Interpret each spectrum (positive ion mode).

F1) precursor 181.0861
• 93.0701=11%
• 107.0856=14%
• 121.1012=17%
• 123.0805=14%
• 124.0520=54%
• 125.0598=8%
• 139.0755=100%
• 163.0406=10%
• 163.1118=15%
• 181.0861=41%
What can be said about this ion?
Main product ions: 139.0755 C8H11O2+, 123.0805 C8H11O+. Ion C10H13O3+, likely [M+H]+ of C10H12O3; structure open. (p = 0.99). Observed at 5.9 min.

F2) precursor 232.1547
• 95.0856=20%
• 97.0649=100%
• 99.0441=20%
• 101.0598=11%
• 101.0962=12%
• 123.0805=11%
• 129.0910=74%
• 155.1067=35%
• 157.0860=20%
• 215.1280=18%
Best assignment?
Fragment formulas: 157.0860 C8H13O3+, 155.1067 C9H15O2+, 129.0910 C7H13O2+, 99.0441 C5H7O2+, 97.0649 C6H9O+, 95.0856 C7H11+. Ion formula C11H22NO4+; adduct and structure open. (p = 1.00). Observed at 5.9 min.

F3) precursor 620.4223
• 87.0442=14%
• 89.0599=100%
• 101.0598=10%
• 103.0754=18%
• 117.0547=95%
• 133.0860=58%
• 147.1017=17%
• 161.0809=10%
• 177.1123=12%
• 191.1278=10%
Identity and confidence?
Assigned ions: 147.1017 C7H15O3+, 133.0860 C6H13O3+, 117.0547 C5H9O3+, 103.0754 C5H11O2+, 89.0599 C4H9O2+, 87.0442 C4H7O2+. Ion C28H62NO13+, likely [M+NH4]+ of C28H58O13; structure open. Class: Organooxygen compounds. (p = 0.99). Observed at 5.9 min.

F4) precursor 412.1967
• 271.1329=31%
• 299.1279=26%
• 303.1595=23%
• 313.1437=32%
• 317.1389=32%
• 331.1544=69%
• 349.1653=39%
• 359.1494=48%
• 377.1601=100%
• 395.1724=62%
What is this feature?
Ion C20H30NO8+, likely [M+NH4]+ of C20H26O8; structure open. (p = 0.96). Observed at 5.9 min.

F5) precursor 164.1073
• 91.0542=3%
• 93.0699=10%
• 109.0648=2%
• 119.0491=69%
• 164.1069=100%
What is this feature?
Assigned ions: 119.0491 C8H7O+, 93.0699 C7H9+. Ion formula C10H14NO+; adduct and structure open. Class: Benzene and substituted derivatives. (p = 1.00). Observed at 5.9 min.

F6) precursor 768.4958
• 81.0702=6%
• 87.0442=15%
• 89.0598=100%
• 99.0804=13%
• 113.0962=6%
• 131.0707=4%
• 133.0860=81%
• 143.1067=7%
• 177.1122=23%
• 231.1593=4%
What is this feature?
Fragment formulas: 177.1122 C8H17O4+, 133.0860 C6H13O3+, 89.0598 C4H9O2+. Ion C34H74NO17+, likely [M+NH4]+ of C34H70O17; structure open. Class: Organooxygen compounds. (p = 0.92). Observed at 5.9 min.
Structure candidates for C34H70O17 [M+NH4]+, most likely first: CCC(CO)(COCCOCCOCCOCCOCCOCCOCCO)COCCOCCOCCOCCOCCOCCOCCO (in silico), p=7% | CCC(COCCOCCOCCOCCO)(COCCOCCOCCOCCOCCO)COCCOCCOCCOCCOCCO (in silico), p=4% | something else, p=89%

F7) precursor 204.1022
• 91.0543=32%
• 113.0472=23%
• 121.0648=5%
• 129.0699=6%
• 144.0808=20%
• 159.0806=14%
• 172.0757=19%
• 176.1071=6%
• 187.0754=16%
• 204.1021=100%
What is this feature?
Assigned ions: 187.0754 C12H11O2+, 172.0757 C11H10NO+, 144.0808 C10H10N+, 91.0543 C7H7+. Ion formula C12H14NO2+; adduct and structure open. (p = 1.00). Observed at 6.0 min.

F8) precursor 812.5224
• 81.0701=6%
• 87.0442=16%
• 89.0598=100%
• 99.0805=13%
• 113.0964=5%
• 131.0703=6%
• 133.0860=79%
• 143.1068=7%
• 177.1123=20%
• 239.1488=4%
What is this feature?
Fragments: 177.1123 C8H17O4+, 133.0860 C6H13O3+, 89.0598 C4H9O2+. Ion C36H78NO18+, likely [M+NH4]+ of C36H74O18; structure open. Class: Organooxygen compounds. (p = 0.91). Observed at 6.0 min.
Structure candidates for C36H74O18 [M+NH4]+, most likely first: CCC(COCCOCCOCCOCCOCCO)(COCCOCCOCCOCCOCCO)COCCOCCOCCOCCOCCO, p=30% | CCC(COCCOCCOCCOCCO)(COCCOCCOCCOCCO)COCCOCCOCCOCCOCCOCCOCCO (in silico), p=5% | CCC(CO)(COCCOCCOCCOCCOCCOCCOCCO)COCCOCCOCCOCCOCCOCCOCCOCCO (in silico), p=4% | something else, p=61%

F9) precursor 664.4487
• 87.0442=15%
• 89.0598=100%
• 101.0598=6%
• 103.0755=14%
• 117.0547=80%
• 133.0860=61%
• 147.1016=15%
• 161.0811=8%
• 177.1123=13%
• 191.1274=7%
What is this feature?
Assigned ions: 133.0860 C6H13O3+, 117.0547 C5H9O3+, 89.0598 C4H9O2+. Ion C30H66NO14+, likely [M+NH4]+ of C30H62O14; structure open. Class: Organooxygen compounds. (p = 0.97). Observed at 6.0 min.

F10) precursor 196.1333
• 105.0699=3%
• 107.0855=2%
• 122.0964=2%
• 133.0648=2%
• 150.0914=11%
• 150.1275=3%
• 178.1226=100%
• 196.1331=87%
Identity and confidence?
Fragments: 178.1226 C11H16NO+, 150.0914 C9H12NO+. Ion formula C11H18NO2+; adduct and structure open. (p = 1.00). Observed at 6.0 min.

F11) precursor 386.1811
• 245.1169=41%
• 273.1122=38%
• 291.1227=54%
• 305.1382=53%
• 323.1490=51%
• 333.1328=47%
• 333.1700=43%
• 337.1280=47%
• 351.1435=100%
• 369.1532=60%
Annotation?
Main product ions: 351.1435 C18H23O7+, 291.1227 C16H19O5+. Ion C18H28NO8+, likely [M+NH4]+ of C18H24O8; structure open. (p = 0.99). Observed at 6.1 min.

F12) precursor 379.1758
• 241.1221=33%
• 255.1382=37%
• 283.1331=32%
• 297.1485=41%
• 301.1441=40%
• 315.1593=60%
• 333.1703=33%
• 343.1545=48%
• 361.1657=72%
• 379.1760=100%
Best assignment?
Fragments: 361.1657 C20H25O6+, 343.1545 C20H23O5+, 315.1593 C19H23O4+, 301.1441 C18H21O4+, 297.1485 C19H21O3+, 255.1382 C17H19O2+. Ion formula C20H27O7+; adduct and structure open. (p = 1.00). Observed at 6.1 min.

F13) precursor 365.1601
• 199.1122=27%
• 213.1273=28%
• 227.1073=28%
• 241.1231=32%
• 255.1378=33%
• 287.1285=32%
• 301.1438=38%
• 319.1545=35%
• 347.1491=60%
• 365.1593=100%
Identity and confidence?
Main product ions: 347.1491 C19H23O6+, 319.1545 C18H23O5+, 301.1438 C18H21O4+. Ion formula C19H25O7+; adduct and structure open. (p = 1.00). Observed at 6.1 min.

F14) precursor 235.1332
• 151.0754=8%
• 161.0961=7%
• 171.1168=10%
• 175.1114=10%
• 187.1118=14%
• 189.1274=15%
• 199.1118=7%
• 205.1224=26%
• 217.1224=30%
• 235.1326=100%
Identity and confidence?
Fragments: 217.1224 C14H17O2+, 205.1224 C13H17O2+, 189.1274 C13H17O+, 187.1118 C13H15O+, 175.1114 C12H15O+, 171.1168 C13H15+. Ion formula C14H19O3+; adduct and structure open. (p = 1.00). Observed at 6.1 min.

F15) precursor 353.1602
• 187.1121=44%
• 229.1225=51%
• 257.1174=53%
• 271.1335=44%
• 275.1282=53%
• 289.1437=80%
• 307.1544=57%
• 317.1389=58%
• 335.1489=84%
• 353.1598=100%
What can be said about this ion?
Fragment formulas: 335.1489 C18H23O6+, 289.1437 C17H21O4+. Ion formula C18H25O7+; adduct and structure open. (p = 1.00). Observed at 6.1 min.

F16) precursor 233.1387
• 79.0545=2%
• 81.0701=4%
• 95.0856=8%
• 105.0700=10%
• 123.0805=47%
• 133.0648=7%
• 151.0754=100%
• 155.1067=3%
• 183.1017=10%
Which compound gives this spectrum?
Fragment formulas: 183.1017 C10H15O3+, 151.0754 C9H11O2+, 123.0805 C8H11O+, 105.0700 C8H9+. Ion C11H21O5+, likely [M+H]+ of C11H20O5; structure open. (p = 0.98). Observed at 6.1 min.

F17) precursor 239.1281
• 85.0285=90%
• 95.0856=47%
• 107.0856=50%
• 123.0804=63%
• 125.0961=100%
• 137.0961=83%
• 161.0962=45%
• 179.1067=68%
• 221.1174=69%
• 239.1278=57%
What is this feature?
Fragment formulas: 221.1174 C13H17O3+, 137.0961 C9H13O+, 125.0961 C8H13O+, 85.0285 C4H5O2+. Ion C13H19O4+, likely [M+H]+ of C13H18O4; structure open. (p = 0.96). Observed at 6.2 min.

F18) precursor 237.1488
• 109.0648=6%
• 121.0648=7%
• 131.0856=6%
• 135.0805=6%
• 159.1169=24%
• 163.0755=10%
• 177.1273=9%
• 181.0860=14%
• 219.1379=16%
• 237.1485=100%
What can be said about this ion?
Assigned ions: 219.1379 C14H19O2+, 163.0755 C10H11O2+, 159.1169 C12H15+. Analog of parthenolide (C=C1C(=O)OC2C1CCC(C)=CCCC1(C)OC21); mass difference -12.0000, -C. Likely C14H20O3, observed as [M+H]+. The link is tentative. Observed at 6.2 min.

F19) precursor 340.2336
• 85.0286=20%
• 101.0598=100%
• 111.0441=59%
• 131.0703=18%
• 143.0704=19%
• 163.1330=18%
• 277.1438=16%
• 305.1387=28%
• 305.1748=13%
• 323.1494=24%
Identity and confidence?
Ion formula C15H34NO7+; adduct and structure open. This ion alone may not settle the call. (p = 0.95). Observed at 6.2 min.

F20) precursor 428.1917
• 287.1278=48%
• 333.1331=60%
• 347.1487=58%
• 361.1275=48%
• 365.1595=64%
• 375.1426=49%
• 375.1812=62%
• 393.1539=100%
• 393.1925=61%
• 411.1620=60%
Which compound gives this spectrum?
Ion C20H30NO9+, likely [M+NH4]+ of C20H26O9; structure open. (p = 0.98). Observed at 6.2 min.

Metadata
Source given for the study: environmental samples
Acquired on: Q Exactive
Preparation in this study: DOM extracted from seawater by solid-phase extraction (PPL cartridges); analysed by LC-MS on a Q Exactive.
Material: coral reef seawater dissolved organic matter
Method: Q Exactive LC-MS
Setting: coral reef
Extract: solid-phase extraction (PPL)
Title: DOM - Curacao Coral Reef
